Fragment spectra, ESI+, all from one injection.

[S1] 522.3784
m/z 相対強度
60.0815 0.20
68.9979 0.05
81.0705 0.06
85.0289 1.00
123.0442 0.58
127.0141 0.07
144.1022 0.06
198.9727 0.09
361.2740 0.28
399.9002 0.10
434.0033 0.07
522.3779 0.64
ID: C30H52NO6+; most likely C30H51NO6 as [M+H]+. No structure assigned. Class: Fatty Acyls. It comes off at 5.8 min.
Possible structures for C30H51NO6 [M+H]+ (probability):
C[N+](C)(C)CC(CC(=O)[O-])OC(=O)CCCCCCCCCCCCCCCCc1cc(O)cc(O)c1 (in silico) 0.18
CC(CCCCCCCCCCCCCCc1cc(O)cc(O)c1)C(=O)OC(CC(=O)[O-])C[N+](C)(C)C (in silico) 0.03
something else 0.79
Annotated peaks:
60.0815: C3H10N+
68.9979: C3HO2+
81.0705: C6H9+
85.0289: C4H5O2+
123.0442: C7H7O2+
144.1022: C7H14NO2+
361.2740: C23H37O3+
522.3779: C30H52NO6+ precursor

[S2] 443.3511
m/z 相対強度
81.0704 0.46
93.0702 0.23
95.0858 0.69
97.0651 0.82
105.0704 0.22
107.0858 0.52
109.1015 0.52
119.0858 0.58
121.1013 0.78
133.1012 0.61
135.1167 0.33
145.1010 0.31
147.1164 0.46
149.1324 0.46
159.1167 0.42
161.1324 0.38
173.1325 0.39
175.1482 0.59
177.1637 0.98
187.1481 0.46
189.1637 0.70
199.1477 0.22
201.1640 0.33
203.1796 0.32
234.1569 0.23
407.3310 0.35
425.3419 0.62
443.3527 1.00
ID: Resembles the [M+H]+ spectrum of 22-Hydoxy-2-hopen-1-one (CC(C)(O)C1CCC2(C)C1CCC1(C)C2CCC2C3(C)C(=O)C=CC(C)(C)C3CCC21C, m/z 441.3727); the precursor differs by +O -CH2. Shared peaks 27, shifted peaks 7. Ion C29H47O3+, neutral C29H46O3. The link is tentative. It comes off at 5.8 min.
Annotated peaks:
81.0704: C6H9+
93.0702: C7H9+
95.0858: C7H11+
97.0651: C6H9O+
105.0704: C8H9+
107.0858: C8H11+
109.1015: C8H13+
119.0858: C9H11+
121.1013: C9H13+
133.1012: C10H13+
135.1167: C10H15+
145.1010: C11H13+
147.1164: C11H15+
149.1324: C11H17+
159.1167: C12H15+
161.1324: C12H17+
173.1325: C13H17+
175.1482: C13H19+
177.1637: C13H21+
187.1481: C14H19+
189.1637: C14H21+
199.1477: C15H19+
201.1640: C15H21+
203.1796: C15H23+
407.3310: C29H43O+ loss of 2 H2O
425.3419: C29H45O2+ loss of H2O
443.3527: C29H47O3+ precursor

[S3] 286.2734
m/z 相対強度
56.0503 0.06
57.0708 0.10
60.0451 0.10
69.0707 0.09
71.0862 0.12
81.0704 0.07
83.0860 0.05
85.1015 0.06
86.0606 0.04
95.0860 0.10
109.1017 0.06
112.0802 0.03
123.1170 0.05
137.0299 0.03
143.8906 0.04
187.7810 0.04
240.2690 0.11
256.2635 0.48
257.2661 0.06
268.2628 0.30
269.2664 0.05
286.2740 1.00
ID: Composition C17H36NO2+; not identified further. Class: Organooxygen compounds. It comes off at 5.8 min.
Annotated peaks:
56.0503: C3H6N+
57.0708: C4H9+
60.0451: C2H6NO+
69.0707: C5H9+
71.0862: C5H11+
81.0704: C6H9+
83.0860: C6H11+
85.1015: C6H13+
86.0606: C4H8NO+
95.0860: C7H11+
109.1017: C8H13+
123.1170: C9H15+
240.2690: C16H34N+ loss of CH2O2
256.2635: C16H34NO+ loss of CH2O
268.2628: C17H34NO+ loss of H2O
286.2740: C17H36NO2+ precursor

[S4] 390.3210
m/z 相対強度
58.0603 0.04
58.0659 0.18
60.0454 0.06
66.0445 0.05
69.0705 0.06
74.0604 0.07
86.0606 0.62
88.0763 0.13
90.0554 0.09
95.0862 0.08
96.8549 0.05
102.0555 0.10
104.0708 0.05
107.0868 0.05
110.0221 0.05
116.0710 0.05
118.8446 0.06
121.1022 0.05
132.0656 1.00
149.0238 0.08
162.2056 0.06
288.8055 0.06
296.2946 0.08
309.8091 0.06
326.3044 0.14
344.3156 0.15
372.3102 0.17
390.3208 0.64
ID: C21H44NO5+; most likely C21H43NO5 as [M+H]+. No structure assigned. It comes off at 5.8 min.
Possible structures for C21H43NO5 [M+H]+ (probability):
CCCCCCCCCCCCCCC(O)C(O)C(CO)NC(C)C(=O)O (in silico) 0.18
something else 0.82
Annotated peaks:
58.0659: C3H8N+
60.0454: C2H6NO+
69.0705: C5H9+
74.0604: C3H8NO+
86.0606: C4H8NO+
88.0763: C4H10NO+
90.0554: C3H8NO2+
95.0862: C7H11+
102.0555: C4H8NO2+
104.0708: C4H10NO2+
116.0710: C5H10NO2+
121.1022: C9H13+
132.0656: C5H10NO3+
296.2946: C19H38NO+ loss of C2H6O4
344.3156: C20H42NO3+ loss of CH2O2
372.3102: C21H42NO4+ loss of H2O
390.3208: C21H44NO5+ precursor

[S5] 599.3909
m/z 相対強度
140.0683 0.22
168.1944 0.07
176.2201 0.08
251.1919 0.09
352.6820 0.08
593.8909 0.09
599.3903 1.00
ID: Unknown. It comes off at 5.9 min.

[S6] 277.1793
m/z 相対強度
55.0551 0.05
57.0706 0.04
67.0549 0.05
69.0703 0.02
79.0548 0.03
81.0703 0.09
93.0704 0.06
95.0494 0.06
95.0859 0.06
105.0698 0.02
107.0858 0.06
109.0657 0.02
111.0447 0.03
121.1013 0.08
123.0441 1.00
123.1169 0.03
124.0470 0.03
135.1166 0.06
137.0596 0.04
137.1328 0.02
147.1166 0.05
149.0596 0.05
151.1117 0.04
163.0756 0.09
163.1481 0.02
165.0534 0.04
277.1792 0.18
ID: Composition C17H25O3+; not identified further. It comes off at 5.9 min.
Annotated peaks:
55.0551: C4H7+
67.0549: C5H7+
81.0703: C6H9+
93.0704: C7H9+
95.0494: C6H7O+
95.0859: C7H11+
107.0858: C8H11+
121.1013: C9H13+
123.0441: C7H7O2+
135.1166: C10H15+
137.0596: C8H9O2+
147.1166: C11H15+
149.0596: C9H9O2+
151.1117: C10H15O+
163.0756: C10H11O2+
277.1792: C17H25O3+ precursor

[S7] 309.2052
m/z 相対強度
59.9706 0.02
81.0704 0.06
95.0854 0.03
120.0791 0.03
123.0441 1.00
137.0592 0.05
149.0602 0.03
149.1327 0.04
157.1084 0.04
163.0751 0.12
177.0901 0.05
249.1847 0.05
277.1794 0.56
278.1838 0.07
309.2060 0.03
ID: C18H29O4+; most likely C18H28O4 as [M+H]+. No structure assigned. It comes off at 5.9 min.
Possible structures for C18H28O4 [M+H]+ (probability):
COC(=O)CCCCCCCCCCc1cc(O)cc(O)c1 (in silico) 0.16
something else 0.84
Annotated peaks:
81.0704: C6H9+
123.0441: C7H7O2+
137.0592: C8H9O2+
149.1327: C11H17+
163.0751: C10H11O2+
249.1847: C16H25O2+ loss of C2H4O2
277.1794: C17H25O3+ loss of CH4O
309.2060: C18H29O4+ precursor

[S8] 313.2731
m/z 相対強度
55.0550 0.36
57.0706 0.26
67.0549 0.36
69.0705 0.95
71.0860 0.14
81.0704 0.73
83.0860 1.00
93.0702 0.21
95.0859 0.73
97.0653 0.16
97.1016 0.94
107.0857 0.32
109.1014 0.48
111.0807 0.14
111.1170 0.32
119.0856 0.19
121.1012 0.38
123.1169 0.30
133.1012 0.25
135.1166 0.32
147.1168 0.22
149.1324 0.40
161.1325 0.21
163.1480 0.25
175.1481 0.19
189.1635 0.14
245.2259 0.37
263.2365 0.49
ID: Composition C19H37O3+; not identified further. It comes off at 6.0 min.
Annotated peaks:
55.0550: C4H7+
57.0706: C4H9+
67.0549: C5H7+
69.0705: C5H9+
71.0860: C5H11+
81.0704: C6H9+
83.0860: C6H11+
93.0702: C7H9+
95.0859: C7H11+
97.0653: C6H9O+
97.1016: C7H13+
107.0857: C8H11+
109.1014: C8H13+
111.0807: C7H11O+
111.1170: C8H15+
119.0856: C9H11+
121.1012: C9H13+
123.1169: C9H15+
133.1012: C10H13+
135.1166: C10H15+
147.1168: C11H15+
149.1324: C11H17+
161.1325: C12H17+
163.1480: C12H19+
245.2259: C18H29+ loss of CH8O3
263.2365: C18H31O+ loss of CH6O2

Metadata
Species: Rattus norvegicus
Instrument: Q Exactive
Preparation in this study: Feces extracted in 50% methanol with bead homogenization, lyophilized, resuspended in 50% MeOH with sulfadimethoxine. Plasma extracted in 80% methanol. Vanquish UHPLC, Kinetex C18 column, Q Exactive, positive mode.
Sample: strain: Sprague Dawley; time: time point 1; method: C18 reverse phase, positive mode, Q Exactive; extract: methanol-water methanol-water (1:1); material: feces; treatment: prebiotic diet (GOS and polydextrose); latitude and longitude as deposited: 42.06 N, 87.67 W
Project: ONR Primary - Stool and Plasma
Accession: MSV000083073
